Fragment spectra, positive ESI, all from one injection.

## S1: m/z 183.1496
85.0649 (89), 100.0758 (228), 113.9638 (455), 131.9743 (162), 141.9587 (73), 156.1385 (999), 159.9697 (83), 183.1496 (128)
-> Likely formula C10H18N2O ([M+H]+, ion C10H19N2O+). Estimated probability 0.94. Eluted at 3.0 min.
Annotated peaks: 85.0649 = C5H9O+ loss of C5H10N2; 100.0758 = C5H10NO+ loss of C5H9N; 156.1385 = C9H18NO+ loss of HCN; 183.1496 = C10H19N2O+ precursor

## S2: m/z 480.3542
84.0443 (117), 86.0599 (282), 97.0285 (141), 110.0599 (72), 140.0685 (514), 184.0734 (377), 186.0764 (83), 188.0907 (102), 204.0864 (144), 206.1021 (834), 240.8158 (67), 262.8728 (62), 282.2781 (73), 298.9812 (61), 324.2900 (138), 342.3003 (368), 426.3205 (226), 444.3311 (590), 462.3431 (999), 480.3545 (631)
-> Formula only (level 4): C24H49NO8, [M+H]+. Eluted at 4.8 min.
Annotated peaks: 84.0443 = C4H6NO+; 86.0599 = C4H8NO+; 97.0285 = C5H5O2+; 110.0599 = C6H8NO+; 184.0734 = C9H12O4+•; 204.0864 = C8H14NO5+; 206.1021 = C8H16NO5+; 282.2781 = C18H36NO+ loss of C6H14O7; 342.3003 = C20H40NO3+ loss of C4H10O5; 426.3205 = C24H44NO5+ loss of 3 H2O; 444.3311 = C24H46NO6+ loss of 2 H2O; 462.3431 = C24H48NO7+ loss of H2O; 480.3545 = C24H50NO8+ precursor

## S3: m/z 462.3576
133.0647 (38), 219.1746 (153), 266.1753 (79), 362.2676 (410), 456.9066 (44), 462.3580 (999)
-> Likely formula C28H47NO4 ([M+H]+, ion C28H48NO4+). Estimated probability 0.96. Eluted at 4.5 min.
Ranked candidates for C28H47NO4 [M+H]+: CC(C)(C)c1cc(CCC(=O)OCCN2C(C)(C)CC(O)CC2(C)C)cc(C(C)(C)C)c1O (in silico), p=0.21; CC(C)(C)c1cc(CCC(=O)OC2CC(C)(C)N(CCO)C(C)(C)C2)cc(C(C)(C)C)c1O, p=0.04; CCCCc1cc(CCC(=O)OCCN2C(C)(C)CC(O)CC2(C)C)cc(CCCC)c1O, p=0.04; not listed, p=0.71
Annotated peaks: 133.0647 = C9H9O+; 219.1746 = C15H23O+; 266.1753 = C15H24NO3+ loss of C13H24O; 362.2676 = C22H36NO3+ loss of C6H12O; 462.3580 = C28H48NO4+ precursor

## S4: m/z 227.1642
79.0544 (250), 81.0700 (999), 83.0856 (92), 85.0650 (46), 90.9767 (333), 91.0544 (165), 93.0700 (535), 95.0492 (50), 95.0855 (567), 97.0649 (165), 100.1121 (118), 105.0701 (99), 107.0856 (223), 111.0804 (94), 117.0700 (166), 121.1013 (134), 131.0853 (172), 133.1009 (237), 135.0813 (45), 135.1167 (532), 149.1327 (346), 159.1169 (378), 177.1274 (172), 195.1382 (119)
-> Likely formula C13H22O3 ([M+H]+, ion C13H23O3+). Estimated probability 0.92. Eluted at 4.3 min.
Annotated peaks: 79.0544 = C6H7+ loss of C7H16O3; 81.0700 = C6H9+ loss of C7H14O3; 83.0856 = C6H11+ loss of C7H12O3; 85.0650 = C5H9O+ loss of C8H14O2; 91.0544 = C7H7+ loss of C6H16O3; 93.0700 = C7H9+ loss of C6H14O3; 95.0492 = C6H7O+ loss of C7H16O2; 95.0855 = C7H11+ loss of C6H12O3; 97.0649 = C6H9O+ loss of C7H14O2; 105.0701 = C8H9+ loss of C5H14O3; 107.0856 = C8H11+ loss of C5H12O3; 111.0804 = C7H11O+ loss of C6H12O2; 117.0700 = C9H9+ loss of C4H14O3; 121.1013 = C9H13+ loss of C4H10O3; 131.0853 = C10H11+ loss of C3H12O3; 133.1009 = C10H13+ loss of C3H10O3; 135.1167 = C10H15+ loss of C3H8O3; 149.1327 = C11H17+ loss of C2H6O3; 159.1169 = C12H15+ loss of CH8O3; 177.1274 = C12H17O+ loss of CH6O2; 195.1382 = C12H19O2+ loss of CH4O

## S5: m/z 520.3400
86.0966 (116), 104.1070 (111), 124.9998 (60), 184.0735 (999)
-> Level 3: LPC 18:2 | C26H50NO7P | [M+H]+. Eluted at 5.1 min.
Annotated peaks: 86.0966 = C5H12N+; 104.1070 = C5H14NO+; 124.9998 = C2H6O4P+; 184.0735 = C5H15NO4P+

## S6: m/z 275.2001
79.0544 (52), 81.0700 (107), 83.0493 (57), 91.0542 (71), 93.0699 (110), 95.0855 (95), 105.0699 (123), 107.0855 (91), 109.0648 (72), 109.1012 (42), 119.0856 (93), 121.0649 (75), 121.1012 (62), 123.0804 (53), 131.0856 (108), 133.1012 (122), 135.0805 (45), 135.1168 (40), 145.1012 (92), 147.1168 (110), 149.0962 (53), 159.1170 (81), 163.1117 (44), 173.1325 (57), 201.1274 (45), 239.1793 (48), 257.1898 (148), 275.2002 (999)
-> The ion is C18H27O2+. Estimated probability 1.00. Eluted at 5.0 min.
Annotated peaks: 79.0544 = C6H7+ loss of C12H20O2; 81.0700 = C6H9+ loss of C12H18O2; 83.0493 = C5H7O+ loss of C13H20O; 91.0542 = C7H7+ loss of C11H20O2; 93.0699 = C7H9+ loss of C11H18O2; 95.0855 = C7H11+ loss of C11H16O2; 105.0699 = C8H9+ loss of C10H18O2; 107.0855 = C8H11+ loss of C10H16O2; 109.0648 = C7H9O+ loss of C11H18O; 109.1012 = C8H13+ loss of C10H14O2; 119.0856 = C9H11+ loss of C9H16O2; 121.0649 = C8H9O+ loss of C10H18O; 121.1012 = C9H13+ loss of C9H14O2; 123.0804 = C8H11O+ loss of C10H16O; 131.0856 = C10H11+ loss of C8H16O2; 133.1012 = C10H13+ loss of C8H14O2; 135.0805 = C9H11O+ loss of C9H16O; 135.1168 = C10H15+ loss of C8H12O2; 145.1012 = C11H13+ loss of C7H14O2; 147.1168 = C11H15+ loss of C7H12O2; 149.0962 = C10H13O+ loss of C8H14O; 159.1170 = C12H15+ loss of C6H12O2; 163.1117 = C11H15O+ loss of C7H12O; 173.1325 = C13H17+ loss of C5H10O2; 201.1274 = C14H17O+ loss of C4H10O; 239.1793 = C18H23+ loss of 2 H2O; 257.1898 = C18H25O+ loss of H2O; 275.2002 = C18H27O2+ precursor

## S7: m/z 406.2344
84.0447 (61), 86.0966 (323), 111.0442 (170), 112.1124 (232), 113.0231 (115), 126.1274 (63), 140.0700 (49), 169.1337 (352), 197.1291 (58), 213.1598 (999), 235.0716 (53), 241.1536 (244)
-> Likely formula C21H31N3O5 ([M+H]+, ion C21H32N3O5+). Estimated probability 0.93. Eluted at 3.0 min.
Annotated peaks: 84.0447 = C4H6NO+; 86.0966 = C5H12N+; 111.0442 = C6H7O2+; 112.1124 = C7H14N+; 113.0231 = C5H5O3+; 126.1274 = C8H16N+; 140.0700 = C7H10NO2+; 169.1337 = C9H17N2O+; 197.1291 = C10H17N2O2+; 213.1598 = C11H21N2O2+ loss of C10H11NO3; 235.0716 = C11H11N2O4+ loss of C10H21NO; 241.1536 = C12H21N2O3+ loss of C9H11NO2

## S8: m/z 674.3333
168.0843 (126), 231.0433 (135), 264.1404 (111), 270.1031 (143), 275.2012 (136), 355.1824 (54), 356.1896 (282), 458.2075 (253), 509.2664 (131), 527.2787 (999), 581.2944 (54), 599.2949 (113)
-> No confident match or formula. Eluted at 3.7 min.

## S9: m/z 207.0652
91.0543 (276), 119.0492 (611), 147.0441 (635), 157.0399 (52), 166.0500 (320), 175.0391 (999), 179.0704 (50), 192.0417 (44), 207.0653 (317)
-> The ion is C11H11O4+. Class: Cinnamic acids and derivatives. May be an in-source fragment. Estimated probability 1.00. Eluted at 3.2 min.
Annotated peaks: 91.0543 = C7H7+ loss of C4H4O4; 119.0492 = C8H7O+ loss of C3H4O3; 147.0441 = C9H7O2+ loss of C2H4O2; 175.0391 = C10H7O3+ loss of CH4O; 179.0704 = C10H11O3+ loss of CO; 207.0653 = C11H11O4+ precursor

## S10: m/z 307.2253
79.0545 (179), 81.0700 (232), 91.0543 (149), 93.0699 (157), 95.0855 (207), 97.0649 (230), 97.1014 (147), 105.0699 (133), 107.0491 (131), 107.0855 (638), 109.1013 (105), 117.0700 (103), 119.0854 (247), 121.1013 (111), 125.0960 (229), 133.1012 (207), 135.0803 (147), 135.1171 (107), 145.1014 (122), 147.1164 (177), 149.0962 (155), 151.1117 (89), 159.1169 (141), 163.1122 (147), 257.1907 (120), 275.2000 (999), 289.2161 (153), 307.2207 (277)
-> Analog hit: FA 18:2;O3 | [M+H-2H2O]+ | delta +14.0157 | +CH2. Ion formula C19H31O3+. Suggests one more CH2 (methylated form or homolog). The scaffold is a hypothesis. Eluted at 4.9 min.
Annotated peaks: 79.0545 = C6H7+; 81.0700 = C6H9+; 91.0543 = C7H7+; 93.0699 = C7H9+; 95.0855 = C7H11+; 97.0649 = C6H9O+; 97.1014 = C7H13+; 105.0699 = C8H9+; 107.0491 = C7H7O+; 107.0855 = C8H11+; 109.1013 = C8H13+ loss of C11H18O3; 117.0700 = C9H9+ loss of C10H22O3; 119.0854 = C9H11+ loss of C10H20O3; 121.1013 = C9H13+ loss of C10H18O3; 125.0960 = C8H13O+ loss of C11H18O2; 133.1012 = C10H13+ loss of C9H18O3; 135.0803 = C9H11O+ loss of C10H20O2; 135.1171 = C10H15+ loss of C9H16O3; 145.1014 = C11H13+ loss of C8H18O3; 147.1164 = C11H15+ loss of C8H16O3; 149.0962 = C10H13O+ loss of C9H18O2; 151.1117 = C10H15O+ loss of C9H16O2; 159.1169 = C12H15+ loss of C7H16O3; 163.1122 = C11H15O+ loss of C8H16O2; 257.1907 = C18H25O+ loss of CH6O2; 275.2000 = C18H27O2+ loss of CH4O; 289.2161 = C19H29O2+ loss of H2O

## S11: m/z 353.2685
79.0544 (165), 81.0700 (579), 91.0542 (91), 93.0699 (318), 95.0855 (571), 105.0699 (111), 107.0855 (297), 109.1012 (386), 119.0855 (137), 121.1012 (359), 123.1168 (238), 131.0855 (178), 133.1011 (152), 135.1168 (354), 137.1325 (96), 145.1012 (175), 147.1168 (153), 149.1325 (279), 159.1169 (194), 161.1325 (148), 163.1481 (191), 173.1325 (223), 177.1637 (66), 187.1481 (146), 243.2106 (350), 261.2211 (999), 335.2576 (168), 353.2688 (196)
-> The ion is C21H37O4+. Class: Fatty Acyls. Estimated probability 1.00. Eluted at 5.0 min.
Annotated peaks: 79.0544 = C6H7+; 81.0700 = C6H9+; 91.0542 = C7H7+; 93.0699 = C7H9+; 95.0855 = C7H11+; 105.0699 = C8H9+; 107.0855 = C8H11+; 109.1012 = C8H13+; 119.0855 = C9H11+; 121.1012 = C9H13+; 123.1168 = C9H15+; 131.0855 = C10H11+; 133.1011 = C10H13+; 135.1168 = C10H15+; 137.1325 = C10H17+; 145.1012 = C11H13+; 147.1168 = C11H15+; 149.1325 = C11H17+; 159.1169 = C12H15+ loss of C9H22O4; 161.1325 = C12H17+ loss of C9H20O4; 163.1481 = C12H19+ loss of C9H18O4; 173.1325 = C13H17+ loss of C8H20O4; 177.1637 = C13H21+ loss of C8H16O4; 187.1481 = C14H19+ loss of C7H18O4; 243.2106 = C18H27+ loss of C3H10O4; 261.2211 = C18H29O+ loss of C3H8O3; 335.2576 = C21H35O3+ loss of H2O; 353.2688 = C21H37O4+ precursor

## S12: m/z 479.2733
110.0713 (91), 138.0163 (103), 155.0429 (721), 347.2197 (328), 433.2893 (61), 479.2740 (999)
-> No confident match or formula. Eluted at 3.5 min.

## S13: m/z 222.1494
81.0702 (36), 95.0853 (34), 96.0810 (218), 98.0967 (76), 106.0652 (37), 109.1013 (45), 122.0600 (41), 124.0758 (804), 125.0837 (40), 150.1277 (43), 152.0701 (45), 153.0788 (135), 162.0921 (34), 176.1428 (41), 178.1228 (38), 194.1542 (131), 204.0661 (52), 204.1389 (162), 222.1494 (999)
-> The ion is C13H20NO2+. Estimated probability 0.98. Eluted at 3.0 min.
Annotated peaks: 81.0702 = C6H9+ loss of C7H11NO2; 95.0853 = C7H11+ loss of C6H9NO2; 96.0810 = C6H10N+ loss of C7H10O2; 98.0967 = C6H12N+ loss of C7H8O2; 106.0652 = C7H8N+ loss of C6H12O2; 109.1013 = C8H13+ loss of C5H7NO2; 122.0600 = C7H8NO+ loss of C6H12O; 124.0758 = C7H10NO+ loss of C6H10O; 150.1277 = C10H16N+ loss of C3H4O2; 152.0701 = C8H10NO2+ loss of C5H10; 153.0788 = C8H11NO2+•; 162.0921 = C10H12NO+ loss of C3H8O; 176.1428 = C12H18N+ loss of CH2O2; 178.1228 = C11H16NO+ loss of C2H4O; 194.1542 = C12H20NO+ loss of CO; 204.1389 = C13H18NO+ loss of H2O; 222.1494 = C13H20NO2+ precursor

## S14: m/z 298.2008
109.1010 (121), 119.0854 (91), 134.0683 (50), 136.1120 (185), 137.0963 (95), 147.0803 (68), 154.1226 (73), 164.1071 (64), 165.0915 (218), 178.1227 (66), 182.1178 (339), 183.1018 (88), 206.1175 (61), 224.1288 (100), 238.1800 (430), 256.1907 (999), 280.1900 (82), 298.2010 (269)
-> Best ion formula, uncertain: C16H28NO4+. Estimated probability 0.81. Eluted at 4.2 min.
Annotated peaks: 109.1010 = C8H13+ loss of C8H15NO4; 119.0854 = C9H11+ loss of C7H17NO4; 136.1120 = C9H14N+ loss of C7H14O4; 137.0963 = C9H13O+ loss of C7H15NO3; 147.0803 = C10H11O+ loss of C6H17NO3; 154.1226 = C9H16NO+ loss of C7H12O3; 164.1071 = C10H14NO+ loss of C6H14O3; 165.0915 = C10H13O2+ loss of C6H15NO2; 178.1227 = C11H16NO+ loss of C5H12O3; 182.1178 = C10H16NO2+ loss of C6H12O2; 183.1018 = C10H15O3+ loss of C6H13NO; 224.1288 = C12H18NO3+ loss of C4H10O; 238.1800 = C14H24NO2+ loss of C2H4O2; 256.1907 = C14H26NO3+ loss of C2H2O; 280.1900 = C16H26NO3+ loss of H2O; 298.2010 = C16H28NO4+ precursor

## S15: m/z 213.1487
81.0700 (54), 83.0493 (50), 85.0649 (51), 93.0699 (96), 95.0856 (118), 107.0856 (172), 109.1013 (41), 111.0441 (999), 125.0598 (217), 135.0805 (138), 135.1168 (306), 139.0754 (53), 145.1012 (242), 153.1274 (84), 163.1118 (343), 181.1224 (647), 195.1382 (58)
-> The ion is C12H21O3+. Estimated probability 1.00. Eluted at 4.9 min.
Annotated peaks: 81.0700 = C6H9+ loss of C6H12O3; 83.0493 = C5H7O+ loss of C7H14O2; 85.0649 = C5H9O+ loss of C7H12O2; 93.0699 = C7H9+ loss of C5H12O3; 95.0856 = C7H11+ loss of C5H10O3; 107.0856 = C8H11+ loss of C4H10O3; 109.1013 = C8H13+ loss of C4H8O3; 111.0441 = C6H7O2+ loss of C6H14O; 125.0598 = C7H9O2+ loss of C5H12O; 135.0805 = C9H11O+ loss of C3H10O2; 135.1168 = C10H15+ loss of C2H6O3; 139.0754 = C8H11O2+ loss of C4H10O; 145.1012 = C11H13+ loss of CH8O3; 153.1274 = C10H17O+ loss of C2H4O2; 163.1118 = C11H15O+ loss of CH6O2; 181.1224 = C11H17O2+ loss of CH4O; 195.1382 = C12H19O2+ loss of H2O

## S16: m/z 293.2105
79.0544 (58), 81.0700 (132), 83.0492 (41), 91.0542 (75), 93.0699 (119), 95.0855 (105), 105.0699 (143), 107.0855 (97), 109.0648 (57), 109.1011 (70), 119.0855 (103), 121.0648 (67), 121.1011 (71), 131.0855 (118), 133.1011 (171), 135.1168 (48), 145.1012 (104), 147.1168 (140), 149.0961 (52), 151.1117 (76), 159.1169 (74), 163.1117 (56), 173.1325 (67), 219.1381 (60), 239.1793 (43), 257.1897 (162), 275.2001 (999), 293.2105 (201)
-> The ion is C18H29O3+. Estimated probability 1.00. Eluted at 5.0 min.
Annotated peaks: 79.0544 = C6H7+; 81.0700 = C6H9+; 83.0492 = C5H7O+; 91.0542 = C7H7+; 93.0699 = C7H9+; 95.0855 = C7H11+ loss of C11H18O3; 105.0699 = C8H9+ loss of C10H20O3; 107.0855 = C8H11+ loss of C10H18O3; 109.0648 = C7H9O+ loss of C11H20O2; 109.1011 = C8H13+ loss of C10H16O3; 119.0855 = C9H11+ loss of C9H18O3; 121.0648 = C8H9O+ loss of C10H20O2; 121.1011 = C9H13+ loss of C9H16O3; 131.0855 = C10H11+ loss of C8H18O3; 133.1011 = C10H13+ loss of C8H16O3; 135.1168 = C10H15+ loss of C8H14O3; 145.1012 = C11H13+ loss of C7H16O3; 147.1168 = C11H15+ loss of C7H14O3; 149.0961 = C10H13O+ loss of C8H16O2; 151.1117 = C10H15O+ loss of C8H14O2; 159.1169 = C12H15+ loss of C6H14O3; 163.1117 = C11H15O+ loss of C7H14O2; 173.1325 = C13H17+ loss of C5H12O3; 219.1381 = C14H19O2+ loss of C4H10O; 239.1793 = C18H23+ loss of 3 H2O; 257.1897 = C18H25O+ loss of 2 H2O; 275.2001 = C18H27O2+ loss of H2O; 293.2105 = C18H29O3+ precursor

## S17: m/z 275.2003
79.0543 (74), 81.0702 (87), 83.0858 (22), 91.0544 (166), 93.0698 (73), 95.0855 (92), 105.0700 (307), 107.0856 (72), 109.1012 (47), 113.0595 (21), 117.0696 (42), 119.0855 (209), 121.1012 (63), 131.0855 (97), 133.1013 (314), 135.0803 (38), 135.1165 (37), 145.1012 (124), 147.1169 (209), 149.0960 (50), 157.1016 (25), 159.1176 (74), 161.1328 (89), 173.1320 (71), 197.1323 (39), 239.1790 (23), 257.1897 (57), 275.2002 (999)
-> The ion is C18H27O2+. Class: Fatty Acyls. Estimated probability 1.00. Eluted at 4.1 min.
Annotated peaks: 79.0543 = C6H7+ loss of C12H20O2; 81.0702 = C6H9+ loss of C12H18O2; 83.0858 = C6H11+ loss of C12H16O2; 91.0544 = C7H7+ loss of C11H20O2; 93.0698 = C7H9+ loss of C11H18O2; 95.0855 = C7H11+ loss of C11H16O2; 105.0700 = C8H9+ loss of C10H18O2; 107.0856 = C8H11+ loss of C10H16O2; 109.1012 = C8H13+ loss of C10H14O2; 113.0595 = C6H9O2+ loss of C12H18; 117.0696 = C9H9+ loss of C9H18O2; 119.0855 = C9H11+ loss of C9H16O2; 121.1012 = C9H13+ loss of C9H14O2; 131.0855 = C10H11+ loss of C8H16O2; 133.1013 = C10H13+ loss of C8H14O2; 135.0803 = C9H11O+ loss of C9H16O; 135.1165 = C10H15+ loss of C8H12O2; 145.1012 = C11H13+ loss of C7H14O2; 147.1169 = C11H15+ loss of C7H12O2; 149.0960 = C10H13O+ loss of C8H14O; 157.1016 = C12H13+ loss of C6H14O2; 159.1176 = C12H15+ loss of C6H12O2; 161.1328 = C12H17+ loss of C6H10O2; 173.1320 = C13H17+ loss of C5H10O2; 197.1323 = C15H17+ loss of C3H10O2; 239.1790 = C18H23+ loss of 2 H2O; 257.1897 = C18H25O+ loss of H2O; 275.2002 = C18H27O2+ precursor

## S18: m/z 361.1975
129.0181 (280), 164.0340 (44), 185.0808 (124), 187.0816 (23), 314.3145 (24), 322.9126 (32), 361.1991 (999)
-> Unassigned. Eluted at 4.7 min.

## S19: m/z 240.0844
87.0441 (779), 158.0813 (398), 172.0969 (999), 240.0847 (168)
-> Likely formula C9H15NO5 ([M+Na]+, ion C9H15NNaO5+). Class: Carboxylic acids and derivatives. Another ion of the same compound would help confirm this. Estimated probability 0.92. Eluted at 4.6 min.
Annotated peaks: 87.0441 = C4H7O2+ loss of C5H8NNaO3; 158.0813 = C7H12NO3+ loss of C2H3NaO2; 172.0969 = C8H14NO3+ loss of CHNaO2; 240.0847 = C9H15NNaO5+ precursor

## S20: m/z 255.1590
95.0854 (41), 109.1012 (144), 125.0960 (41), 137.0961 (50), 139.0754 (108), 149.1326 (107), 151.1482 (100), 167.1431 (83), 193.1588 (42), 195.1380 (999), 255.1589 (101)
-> The ion is C14H23O4+. Estimated probability 0.99. Eluted at 4.2 min.
Annotated peaks: 95.0854 = C7H11+ loss of C7H12O4; 109.1012 = C8H13+ loss of C6H10O4; 125.0960 = C8H13O+ loss of C6H10O3; 137.0961 = C9H13O+ loss of C5H10O3; 139.0754 = C8H11O2+ loss of C6H12O2; 149.1326 = C11H17+ loss of C3H6O4; 151.1482 = C11H19+ loss of C3H4O4; 167.1431 = C11H19O+ loss of C3H4O3; 193.1588 = C13H21O+ loss of CH2O3; 195.1380 = C12H19O2+ loss of C2H4O2; 255.1589 = C14H23O4+ precursor

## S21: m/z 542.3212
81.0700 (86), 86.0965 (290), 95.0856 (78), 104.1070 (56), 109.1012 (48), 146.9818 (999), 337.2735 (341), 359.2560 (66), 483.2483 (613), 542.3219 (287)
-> Likely formula C26H50NO7P ([M+Na]+, ion C26H50NNaO7P+). Class: Glycerophospholipids. Estimated probability 0.98. Eluted at 5.0 min.
Annotated peaks: 81.0700 = C6H9+; 86.0965 = C5H12N+; 95.0856 = C7H11+; 104.1070 = C5H14NO+; 109.1012 = C8H13+; 146.9818 = C2H5NaO4P+; 337.2735 = C21H37O3+; 359.2560 = C21H36NaO3+ loss of C5H14NO4P; 483.2483 = C23H41NaO7P+ loss of C3H9N; 542.3219 = C26H50NNaO7P+ precursor

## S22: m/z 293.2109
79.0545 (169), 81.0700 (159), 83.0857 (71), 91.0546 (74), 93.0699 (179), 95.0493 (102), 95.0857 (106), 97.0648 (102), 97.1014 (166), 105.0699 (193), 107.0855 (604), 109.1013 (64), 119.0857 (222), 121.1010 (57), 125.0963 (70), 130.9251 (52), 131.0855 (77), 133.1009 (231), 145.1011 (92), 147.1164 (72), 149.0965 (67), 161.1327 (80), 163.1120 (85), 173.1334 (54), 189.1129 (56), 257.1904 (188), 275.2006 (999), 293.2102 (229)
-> The ion is C18H29O3+. Class: Fatty Acyls. Estimated probability 1.00. Eluted at 4.1 min.
Annotated peaks: 79.0545 = C6H7+; 81.0700 = C6H9+; 83.0857 = C6H11+; 91.0546 = C7H7+; 93.0699 = C7H9+; 95.0493 = C6H7O+ loss of C12H22O2; 95.0857 = C7H11+ loss of C11H18O3; 97.0648 = C6H9O+ loss of C12H20O2; 97.1014 = C7H13+ loss of C11H16O3; 105.0699 = C8H9+ loss of C10H20O3; 107.0855 = C8H11+ loss of C10H18O3; 109.1013 = C8H13+ loss of C10H16O3; 119.0857 = C9H11+ loss of C9H18O3; 121.1010 = C9H13+ loss of C9H16O3; 125.0963 = C8H13O+ loss of C10H16O2; 131.0855 = C10H11+ loss of C8H18O3; 133.1009 = C10H13+ loss of C8H16O3; 145.1011 = C11H13+ loss of C7H16O3; 147.1164 = C11H15+ loss of C7H14O3; 149.0965 = C10H13O+ loss of C8H16O2; 161.1327 = C12H17+ loss of C6H12O3; 163.1120 = C11H15O+ loss of C7H14O2; 173.1334 = C13H17+ loss of C5H12O3; 257.1904 = C18H25O+ loss of 2 H2O; 275.2006 = C18H27O2+ loss of H2O; 293.2102 = C18H29O3+ precursor

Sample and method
Sample origin: Zea mays
Instrument: Q-Exactive
Preparation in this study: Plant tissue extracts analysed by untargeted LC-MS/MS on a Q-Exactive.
This injection: treatment: uninoculated control; time: time point T4; material: sprout
Title: Corn Time Laps II
Accession: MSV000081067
